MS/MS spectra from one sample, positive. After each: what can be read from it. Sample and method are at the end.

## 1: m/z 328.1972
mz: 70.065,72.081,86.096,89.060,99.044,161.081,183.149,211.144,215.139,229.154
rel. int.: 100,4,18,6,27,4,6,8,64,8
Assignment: Composition C13H30NO8+; not identified further. (p = 0.95). tR 221 s.
Fragment ions: 161.081 = C7H13O4+ loss of C6H17NO4 | 99.044 = C5H7O2+ | 89.060 = C4H9O2+

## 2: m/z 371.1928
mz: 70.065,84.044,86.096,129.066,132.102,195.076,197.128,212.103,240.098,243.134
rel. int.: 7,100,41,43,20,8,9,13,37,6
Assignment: Ion C16H27N4O6+, likely [M+H]+ of C16H26N4O6; structure open. (p = 0.82). tR 223 s.
Fragment ions: 243.134 = C11H19N2O4+ loss of C5H8N2O2 | 240.098 = C10H14N3O4+ loss of C6H13NO2 | 212.103 = C9H14N3O3+ loss of C7H13NO3 | 197.128 = C10H17N2O2+ loss of C6H10N2O4 | 195.076 = C9H11N2O3+ loss of C7H16N2O3 | 132.102 = C6H14NO2+ | 129.066 = C5H9N2O2+ | 86.096 = C5H12N+ | 84.044 = C4H6NO+ | 70.065 = C4H8N+
Possible structures for C16H26N4O6 [M+H]+ (probability): CC(C)CC(NC(=O)C(CCC(N)=O)NC(=O)C1CCC(=O)N1)C(=O)O (in silico) 9% | CCC(C)C(NC(=O)C(CCC(N)=O)NC(=O)C1CCC(=O)N1)C(=O)O (in silico) 3% | something else 88%

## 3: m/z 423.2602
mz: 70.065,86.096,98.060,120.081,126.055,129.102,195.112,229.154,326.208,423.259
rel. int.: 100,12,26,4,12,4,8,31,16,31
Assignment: Ion C21H35N4O5+, likely [M+H]+ of C21H34N4O5; structure open. Likely class: Polypeptides. (p = 0.98). tR 226 s.
Fragment ions: 423.259 = C21H35N4O5+ (precursor) | 326.208 = C16H28N3O4+ loss of C5H7NO | 229.154 = C11H21N2O3+ loss of C10H14N2O2 | 195.112 = C10H15N2O2+ | 129.102 = C6H13N2O+ | 126.055 = C6H8NO2+ | 120.081 = C8H10N+ | 98.060 = C5H8NO+ | 86.096 = C5H12N+ | 70.065 = C4H8N+
Possible structures for C21H34N4O5 [M+H]+ (probability): CC(C)CC(NC(=O)C1CCCN1C(=O)C1CCCN1C(=O)C1CCCN1)C(=O)O (in silico) 9% | CCC(C)C(NC(=O)C1CCCN1C(=O)C1CCCN1C(=O)C1CCCN1)C(=O)O (in silico) 9% | something else 82%

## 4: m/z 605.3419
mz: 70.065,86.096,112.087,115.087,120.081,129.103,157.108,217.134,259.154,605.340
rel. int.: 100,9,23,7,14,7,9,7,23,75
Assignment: Composition C28H45N8O7+; not identified further. Likely class: Polypeptides. (p = 0.96). tR 226 s.
Fragment ions: 605.340 = C28H45N8O7+ (precursor) | 217.134 = C13H17N2O+ | 157.108 = C6H13N4O+ | 129.103 = C6H13N2O+ | 120.081 = C8H10N+ | 115.087 = C5H11N2O+ | 112.087 = C5H10N3+ | 86.096 = C5H12N+ | 70.065 = C4H8N+

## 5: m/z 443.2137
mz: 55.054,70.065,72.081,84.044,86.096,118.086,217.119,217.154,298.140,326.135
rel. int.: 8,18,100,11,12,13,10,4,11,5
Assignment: Ion C19H31N4O8+, likely [M+H]+ of C19H30N4O8; structure open. (p = 0.91). tR 228 s.
Fragment ions: 326.135 = C14H20N3O6+ loss of C5H11NO2 | 298.140 = C13H20N3O5+ loss of C6H11NO3 | 217.119 = C9H17N2O4+ | 118.086 = C5H12NO2+ | 86.096 = C5H12N+ | 84.044 = C4H6NO+ | 72.081 = C4H10N+ | 70.065 = C4H8N+ | 55.054 = C4H7+
Possible structures for C19H30N4O8 [M+H]+ (probability): CC(C)C(NC(=O)C(NC(=O)C(CC(=O)O)NC(=O)C1CCC(=O)N1)C(C)C)C(=O)O (in silico) 12% | something else 88%

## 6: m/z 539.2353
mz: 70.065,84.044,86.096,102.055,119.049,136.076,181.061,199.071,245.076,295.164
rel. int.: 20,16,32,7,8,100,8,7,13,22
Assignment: Ion C24H35N4O10+, likely [M+H]+ of C24H34N4O10; structure open. Likely class: Polypeptides. (p = 0.99). tR 229 s.
Fragment ions: 295.164 = C15H23N2O4+ | 245.076 = C9H13N2O6+ | 199.071 = C8H11N2O4+ | 181.061 = C8H9N2O3+ | 136.076 = C8H10NO+ | 119.049 = C8H7O+ | 102.055 = C4H8NO2+ | 86.096 = C5H12N+ | 84.044 = C4H6NO+ | 70.065 = C4H8N+

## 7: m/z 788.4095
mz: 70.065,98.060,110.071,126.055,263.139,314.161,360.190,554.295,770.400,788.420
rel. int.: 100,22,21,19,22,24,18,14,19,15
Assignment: Ion C40H54N9O8+, likely [M+H]+ of C40H53N9O8; structure open. (p = 0.96). tR 233 s.
Fragment ions: 770.400 = C40H52N9O7+ loss of H2O | 360.190 = C15H22N9O2+ | 263.139 = C14H19N2O3+ | 126.055 = C6H8NO2+ | 110.071 = C5H8N3+ | 98.060 = C5H8NO+ | 70.065 = C4H8N+

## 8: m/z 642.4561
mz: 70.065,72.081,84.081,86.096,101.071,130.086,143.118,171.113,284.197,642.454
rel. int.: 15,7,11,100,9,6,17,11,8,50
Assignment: Composition C31H60N7O7+; not identified further. Likely class: Carboxylic acids and derivatives. (p = 0.99). tR 249 s.
Fragment ions: 642.454 = C31H60N7O7+ (precursor) | 284.197 = C14H26N3O3+ | 171.113 = C8H15N2O2+ | 143.118 = C7H15N2O+ | 130.086 = C6H12NO2+ | 101.071 = C4H9N2O+ | 86.096 = C5H12N+ | 84.081 = C5H10N+ | 72.081 = C4H10N+ | 70.065 = C4H8N+

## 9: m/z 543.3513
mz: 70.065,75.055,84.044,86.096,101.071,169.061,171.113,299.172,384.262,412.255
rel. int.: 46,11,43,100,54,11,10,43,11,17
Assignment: Ion C25H47N6O7+, likely [M+H]+ of C25H46N6O7; structure open. Likely class: Carboxylic acids and derivatives. (p = 0.98). tR 251 s.
Fragment ions: 412.255 = C19H34N5O5+ loss of C6H13NO2 | 384.262 = C20H36N2O5+• | 299.172 = C13H23N4O4+ | 171.113 = C8H15N2O2+ | 169.061 = C7H9N2O3+ | 101.071 = C4H9N2O+ | 86.096 = C5H12N+ | 84.044 = C4H6NO+ | 75.055 = C2H7N2O+ | 70.065 = C4H8N+

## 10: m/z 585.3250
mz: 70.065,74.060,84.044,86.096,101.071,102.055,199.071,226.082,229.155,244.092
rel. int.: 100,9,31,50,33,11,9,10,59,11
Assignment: Ion C26H45N6O9+, likely [M+H]+ of C26H44N6O9; structure open. Likely class: Polypeptides. (p = 0.97). tR 252 s.
Fragment ions: 244.092 = C9H14N3O5+ | 229.155 = C11H21N2O3+ | 226.082 = C9H12N3O4+ | 199.071 = C8H11N2O4+ | 102.055 = C4H8NO2+ | 101.071 = C4H9N2O+ | 86.096 = C5H12N+ | 84.044 = C4H6NO+ | 74.060 = C3H8NO+ | 70.065 = C4H8N+

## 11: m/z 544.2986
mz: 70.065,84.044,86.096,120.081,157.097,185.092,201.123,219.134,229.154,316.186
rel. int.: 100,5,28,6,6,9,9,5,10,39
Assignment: Ion C24H42N5O9+, likely [M+H]+ of C24H41N5O9; structure open. (p = 0.98). tR 258 s.
Fragment ions: 316.186 = C14H26N3O5+ | 229.154 = C11H21N2O3+ | 219.134 = C9H19N2O4+ | 201.123 = C9H17N2O3+ | 185.092 = C8H13N2O3+ | 157.097 = C7H13N2O2+ | 120.081 = C8H10N+ | 86.096 = C5H12N+ | 84.044 = C4H6NO+ | 70.065 = C4H8N+

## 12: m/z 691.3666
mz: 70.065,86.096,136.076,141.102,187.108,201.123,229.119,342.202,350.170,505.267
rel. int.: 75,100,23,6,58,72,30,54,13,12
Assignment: Ion C33H51N6O10+, likely [M+H]+ of C33H50N6O10; structure open. Likely class: Polypeptides. (p = 1.00). tR 259 s.
Fragment ions: 342.202 = C16H28N3O5+ | 201.123 = C9H17N2O3+ | 187.108 = C8H15N2O3+ | 141.102 = C7H13N2O+ | 136.076 = C8H10NO+ | 86.096 = C5H12N+ | 70.065 = C4H8N+

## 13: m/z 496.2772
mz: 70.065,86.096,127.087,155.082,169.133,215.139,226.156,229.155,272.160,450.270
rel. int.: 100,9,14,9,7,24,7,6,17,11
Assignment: Ion C23H38N5O7+, likely [M+H]+ of C23H37N5O7; structure open. Likely class: Polypeptides. (p = 0.98). tR 264 s.
Fragment ions: 450.270 = C22H36N5O5+ loss of CH2O2 | 272.160 = C12H22N3O4+ | 229.155 = C11H21N2O3+ | 226.156 = C11H20N3O2+ | 215.139 = C10H19N2O3+ | 169.133 = C9H17N2O+ | 155.082 = C7H11N2O2+ | 127.087 = C6H11N2O+ | 86.096 = C5H12N+ | 70.065 = C4H8N+

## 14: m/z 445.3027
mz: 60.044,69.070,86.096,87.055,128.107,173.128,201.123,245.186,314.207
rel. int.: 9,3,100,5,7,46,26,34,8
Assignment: Ion C21H41N4O6+, likely [M+H]+ of C21H40N4O6; structure open. (p = 0.99). tR 269 s.
Fragment ions: 314.207 = C15H28N3O4+ loss of C6H13NO2 | 245.186 = C12H25N2O3+ | 201.123 = C9H17N2O3+ | 173.128 = C8H17N2O2+ | 128.107 = C7H14NO+ | 87.055 = C3H7N2O+ | 86.096 = C5H12N+ | 60.044 = C2H6NO+

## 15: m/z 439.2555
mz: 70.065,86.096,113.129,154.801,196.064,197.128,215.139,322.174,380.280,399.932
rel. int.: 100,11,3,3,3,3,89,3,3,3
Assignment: Ion C21H35N4O6+, likely [M+H]+ of C21H34N4O6; structure open. (p = 0.98). tR 273 s.
Fragment ions: 215.139 = C10H19N2O3+ | 86.096 = C5H12N+ | 70.065 = C4H8N+
Possible structures for C21H34N4O6 [M+H]+ (probability): CCC(C)C(NC(=O)C1CCC(=O)N1)C(=O)N1CCCC1C(=O)NC(C(=O)O)C(C)C (in silico) 7% | CC(C)CC(NC(=O)C1CCC(=O)N1)C(=O)N1CCCC1C(=O)NC(C(=O)O)C(C)C (in silico) 5% | something else 88%

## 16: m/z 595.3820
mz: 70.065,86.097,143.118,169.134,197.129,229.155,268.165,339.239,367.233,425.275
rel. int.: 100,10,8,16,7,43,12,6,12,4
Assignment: Ion C29H51N6O7+, likely [M+H]+ of C29H50N6O7; structure open. (p = 0.99). tR 281 s.
Fragment ions: 425.275 = C21H37N4O5+ loss of C8H14N2O2 | 367.233 = C18H31N4O4+ | 268.165 = C13H22N3O3+ | 229.155 = C11H21N2O3+ | 197.129 = C10H17N2O2+ | 169.134 = C9H17N2O+ | 143.118 = C7H15N2O+ | 86.097 = C5H12N+ | 70.065 = C4H8N+

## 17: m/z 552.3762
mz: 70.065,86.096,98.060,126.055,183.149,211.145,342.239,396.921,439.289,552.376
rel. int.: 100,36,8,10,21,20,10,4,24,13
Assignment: Ion C28H50N5O6+, likely [M+H]+ of C28H49N5O6; structure open. (p = 0.97). tR 282 s.
Fragment ions: 552.376 = C28H50N5O6+ (precursor) | 342.239 = C17H32N3O4+ | 211.145 = C11H19N2O2+ | 183.149 = C10H19N2O+ | 126.055 = C6H8NO2+ | 98.060 = C5H8NO+ | 86.096 = C5H12N+ | 70.065 = C4H8N+

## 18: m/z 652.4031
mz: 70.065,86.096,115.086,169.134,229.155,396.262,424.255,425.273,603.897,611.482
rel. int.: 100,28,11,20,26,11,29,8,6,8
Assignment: Ion C31H54N7O8+, likely [M+H]+ of C31H53N7O8; structure open. (p = 0.96). tR 282 s.
Fragment ions: 425.273 = C16H37N6O7+ | 424.255 = C20H34N5O5+ | 229.155 = C11H21N2O3+ | 169.134 = C9H17N2O+ | 115.086 = C5H11N2O+ | 86.096 = C5H12N+ | 70.065 = C4H8N+

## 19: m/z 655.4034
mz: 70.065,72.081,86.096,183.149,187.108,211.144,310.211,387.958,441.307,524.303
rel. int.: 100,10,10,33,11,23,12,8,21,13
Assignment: Ion C31H55N6O9+, likely [M+H]+ of C31H54N6O9; structure open. (p = 0.99). tR 284 s.
Fragment ions: 211.144 = C11H19N2O2+ | 187.108 = C8H15N2O3+ | 183.149 = C10H19N2O+ | 86.096 = C5H12N+ | 72.081 = C4H10N+ | 70.065 = C4H8N+

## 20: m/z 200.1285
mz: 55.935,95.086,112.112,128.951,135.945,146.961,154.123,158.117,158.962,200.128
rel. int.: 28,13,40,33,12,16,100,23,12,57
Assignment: Ion C10H18NO3+, likely [M+H]+ of C10H17NO3; structure open. Likely class: Carboxylic acids and derivatives. (p = 0.94). tR 287 s.
Fragment ions: 200.128 = C10H18NO3+ (precursor) | 158.117 = C8H16NO2+ loss of C2H2O | 154.123 = C9H16NO+ loss of CH2O2 | 112.112 = C7H14N+ loss of C3H4O3 | 95.086 = C7H11+ loss of C3H7NO3

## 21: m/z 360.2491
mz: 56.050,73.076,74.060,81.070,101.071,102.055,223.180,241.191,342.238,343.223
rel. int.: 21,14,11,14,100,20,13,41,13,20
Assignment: Ion C17H34N3O5+, likely [M+H]+ of C17H33N3O5; structure open. (p = 1.00). tR 288 s.
Fragment ions: 343.223 = C17H31N2O5+ loss of NH3 | 342.238 = C17H32N3O4+ loss of H2O | 241.191 = C13H25N2O2+ loss of C4H9NO3 | 223.180 = C13H23N2O+ loss of C4H11NO4 | 102.055 = C4H8NO2+ | 101.071 = C4H9N2O+ | 81.070 = C6H9+ | 74.060 = C3H8NO+ | 73.076 = C3H9N2+ | 56.050 = C3H6N+
Possible structures for C17H33N3O5 [M+H]+ (probability): CCCCCCCCC(=O)NC(CCN)C(=O)NC(C(=O)O)C(C)O (in silico) 7% | CCC(C)CCCCC(=O)NC(CCN)C(=O)NC(C(=O)O)C(C)O (in silico) 3% | something else 90%

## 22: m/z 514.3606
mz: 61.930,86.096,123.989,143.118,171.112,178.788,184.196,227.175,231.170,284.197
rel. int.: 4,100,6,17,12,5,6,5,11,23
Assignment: Ion C25H48N5O6+, likely [M+H]+ of C25H47N5O6; structure open. (p = 0.93). tR 289 s.
Fragment ions: 284.197 = C14H26N3O3+ | 231.170 = C11H23N2O3+ | 227.175 = C12H23N2O2+ | 171.112 = C8H15N2O2+ | 143.118 = C7H15N2O+ | 86.096 = C5H12N+

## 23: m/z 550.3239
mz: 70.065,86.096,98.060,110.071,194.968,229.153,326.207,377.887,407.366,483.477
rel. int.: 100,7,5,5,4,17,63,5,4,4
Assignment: Ion C27H44N5O7+, likely [M+H]+ of C27H43N5O7; structure open. Likely class: Polypeptides. (p = 0.97). tR 290 s.
Fragment ions: 326.207 = C16H28N3O4+ | 110.071 = C5H8N3+ | 98.060 = C5H8NO+ | 86.096 = C5H12N+ | 70.065 = C4H8N+

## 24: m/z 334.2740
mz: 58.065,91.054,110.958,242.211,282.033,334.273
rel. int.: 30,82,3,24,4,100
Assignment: Ion C21H36NO2+, likely [M]+ of C21H36NO2; structure open. (p = 0.98). tR 318 s.
Fragment ions: 334.273 = C21H36NO2+ (precursor) | 242.211 = C14H28NO2+ loss of C7H8 | 91.054 = C7H7+ | 58.065 = C3H8N+
Possible structures for C21H36NO2 [M]+ (probability): C[N+](C)(CCCCCCCCCCCC(=O)O)Cc1ccccc1 (in silico) 20% | something else 80%

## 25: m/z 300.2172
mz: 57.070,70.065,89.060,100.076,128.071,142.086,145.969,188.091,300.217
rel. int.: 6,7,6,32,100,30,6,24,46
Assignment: Composition C16H30NO4+; not identified further. Likely class: Carboxylic acids and derivatives. (p = 1.00). tR 329 s.
Fragment ions: 300.217 = C16H30NO4+ (precursor) | 188.091 = C8H14NO4+ loss of C8H16 | 142.086 = C7H12NO2+ loss of C9H18O2 | 128.071 = C6H10NO2+ loss of C10H20O2 | 100.076 = C5H10NO+ | 70.065 = C4H8N+ | 57.070 = C4H9+

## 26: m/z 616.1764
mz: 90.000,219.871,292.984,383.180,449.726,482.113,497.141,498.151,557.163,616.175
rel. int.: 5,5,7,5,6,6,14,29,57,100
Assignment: No annotation. tR 369 s.

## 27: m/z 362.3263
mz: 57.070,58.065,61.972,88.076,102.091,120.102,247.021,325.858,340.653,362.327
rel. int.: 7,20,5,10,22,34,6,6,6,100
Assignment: Composition C20H44NO4+; not identified further. (p = 0.96). tR 379 s.
Fragment ions: 362.327 = C20H44NO4+ (precursor) | 120.102 = C5H14NO2+ | 102.091 = C5H12NO+ | 88.076 = C4H10NO+ | 58.065 = C3H8N+ | 57.070 = C4H9+
Possible structures (probability): CCCCCCCCCC(CC)OC(C(C)O)[N+](C)(CCO)CCO as [M]+ 16% | CCCCCCCCCCCCOCC(O)C[N+](C)(CCO)CCO as [M]+ 10% | CCCCCCCCCCCCOC(C(C)O)[N+](C)(CCO)CCO as [M]+ 6% | CCCCCCCCCCCCOCC(O)CN(CCO)CCCO as [M+H]+ 3% | something else 65%

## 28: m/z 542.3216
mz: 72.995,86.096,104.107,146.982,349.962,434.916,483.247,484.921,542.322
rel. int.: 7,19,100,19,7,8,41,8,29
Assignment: Ion C26H50NNaO7P+, likely [M+Na]+ of C26H50NO7P; structure open. (p = 0.98). tR 440 s.
Fragment ions: 542.322 = C26H50NNaO7P+ (precursor) | 483.247 = C23H41NaO7P+ loss of C3H9N | 146.982 = C2H5NaO4P+ | 104.107 = C5H14NO+ | 86.096 = C5H12N+

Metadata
Species: Homo sapiens
MS platform: Q Exactive
This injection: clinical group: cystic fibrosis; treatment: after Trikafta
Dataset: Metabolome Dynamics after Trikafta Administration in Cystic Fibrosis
Tags: Cystic fibrosis, TRIKAFTA
